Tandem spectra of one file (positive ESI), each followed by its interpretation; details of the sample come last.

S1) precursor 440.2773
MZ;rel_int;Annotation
104.1069;43;C5H14NO+
184.0735;100;C5H15NO4P+
257.2113;4;C15H29O3+ (C5H14NO4P lost)
258.1102;2;
422.2669;10;C20H41NO6P+ (H2O lost)
440.2767;22;C20H43NO7P+ precursor
Fragments are those of a lysophosphatidylcholine. Mass fits LPC 12:0, C20H42NO7P, as [M+H]+. Branching and the place of the chain on the backbone are not determined. RT = 290 s

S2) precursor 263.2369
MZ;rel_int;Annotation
95.0853;11;C7H11+ (C11H20O lost)
109.1012;10;C8H13+ (C10H18O lost)
123.1169;8;C9H15+ (C9H16O lost)
132.1384;6;
137.1327;5;C10H17+ (C8H14O lost)
151.1482;4;C11H19+ (C7H12O lost)
163.1483;4;C12H19+ (C6H12O lost)
165.1640;4;C12H21+ (C6H10O lost)
245.2267;21;C18H29+ (H2O lost)
263.2371;100;C18H31O+ precursor
Composition C18H31O+; not identified further. Confidence 1.00. RT = 499 s

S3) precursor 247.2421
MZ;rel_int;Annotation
95.0853;4;C7H11+ (C11H20 lost)
107.0854;4;C8H11+ (C10H20 lost)
109.1011;3;C8H13+ (C10H18 lost)
121.1011;10;C9H13+ (C9H18 lost)
135.1169;17;C10H15+ (C8H16 lost)
149.1325;13;C11H17+ (C7H14 lost)
163.1482;8;C12H19+ (C6H12 lost)
177.1639;5;C13H21+ (C5H10 lost)
191.1796;5;C14H23+ (C4H8 lost)
247.2421;100;C18H31+ precursor
Composition C18H31+; not identified further. Confidence 1.00. RT = 575 s

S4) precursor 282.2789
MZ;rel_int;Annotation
95.0854;8;C7H11+ (C11H25NO lost)
97.1010;12;C7H13+ (C11H23NO lost)
111.1168;9;C8H15+ (C10H21NO lost)
114.0914;9;C6H12NO+ (C12H24 lost)
128.1072;8;C7H14NO+ (C11H22 lost)
135.1170;11;C10H15+ (C8H21NO lost)
149.1326;10;C11H17+ (C7H19NO lost)
247.2423;35;C18H31+ (H2O + NH3 lost)
265.2528;30;C18H33O+ (NH3 lost)
282.2794;100;C18H36NO+ precursor
Composition C18H36NO+; not identified further. Confidence 1.00. RT = 578 s

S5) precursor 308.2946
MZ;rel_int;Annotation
95.0852;16;C7H11+
97.1009;12;C7H13+
109.1011;15;C8H13+ (C12H25NO lost)
121.1012;10;C9H13+ (C11H25NO lost)
123.1169;12;C9H15+ (C11H23NO lost)
128.1070;9;C7H14NO+ (C13H24 lost)
135.1169;10;C10H15+ (C10H23NO lost)
273.2577;62;C20H33+ (H2O + NH3 lost)
291.2684;97;C20H35O+ (NH3 lost)
308.2945;100;C20H38NO+ precursor
Composition C20H38NO+; not identified further. Confidence 0.99. RT = 604 s

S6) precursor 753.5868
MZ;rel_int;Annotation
146.9819;15;C2H5NaO4P+
184.0735;4;
530.5302;3;
548.5405;3;
570.5226;100;
694.5146;28;C38H74NNaO6P+ (C3H9N lost)
Lipid SM 36:1;O2 (C41H83N2O6P, [M+Na]+); chains and positions are not fixed. Confidence 0.97. RT = 1221 s

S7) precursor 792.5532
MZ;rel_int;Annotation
91.0540;8;C7H7+
93.0696;6;C7H9+
95.0853;10;C7H11+
105.0698;7;C8H9+
109.1011;7;C8H13+
119.0855;8;C9H11+
131.0856;9;C10H11+
145.1013;6;C11H13+
341.3054;11;C21H41O3+
651.5348;100;C43H71O4+ (C2H8NO4P lost)
[M+H]+ of PE 40:6, C45H78NO8P (rule-based lipid annotation). RT = 1239 s

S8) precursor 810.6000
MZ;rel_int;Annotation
184.0428;11;
625.6024;3;
626.5624;16;C38H77NO3P+ (C8H8O5 lost)
627.5682;5;
749.5245;8;
750.5436;100;C43H77NO7P+ (C3H8O lost)
751.5574;28;
Lipid PC 38:4 (C46H84NO8P, [M+H]+); chains and positions are not fixed. Confidence 0.95. RT = 1252 s

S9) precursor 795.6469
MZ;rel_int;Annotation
301.2144;2;C18H30NaO2+
495.4413;12;C31H59O4+
517.4243;19;
518.4272;2;
539.4072;12;C33H56NaO4+
545.4565;3;C35H61O4+
567.4391;3;C35H60NaO4+
573.4879;7;C37H65O4+
595.4705;8;C37H64NaO4+
795.6481;100;C49H88NaO6+ precursor
Ion C49H88NaO6+, likely [M+Na]+ of C49H88O6; structure open. Confidence 0.97. RT = 1577 s

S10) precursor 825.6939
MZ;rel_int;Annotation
521.4573;15;C33H61O4+
523.4730;4;C33H63O4+
543.4391;14;
545.4548;4;
547.4730;3;C35H63O4+
569.4548;4;C35H62NaO4+
597.4858;4;C37H66NaO4+
603.5352;7;C39H71O4+
625.5173;7;C39H70NaO4+
825.6946;100;C51H94NaO6+ precursor
Ion C51H94NaO6+, likely [M+Na]+ of C51H94O6; structure open. Class: Glycerolipids. Confidence 0.95. RT = 1634 s

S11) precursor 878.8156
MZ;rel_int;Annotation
577.5900;97;C39H77O2+
578.3189;2;
579.5215;99;
580.1497;2;
605.5762;100;
861.8060;10;
Composition C55H108NO6+; not identified further. Confidence 0.96. RT = 1735 s

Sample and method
Source: Homo sapiens
Mass spectrometer: LTQ Velos ETD
This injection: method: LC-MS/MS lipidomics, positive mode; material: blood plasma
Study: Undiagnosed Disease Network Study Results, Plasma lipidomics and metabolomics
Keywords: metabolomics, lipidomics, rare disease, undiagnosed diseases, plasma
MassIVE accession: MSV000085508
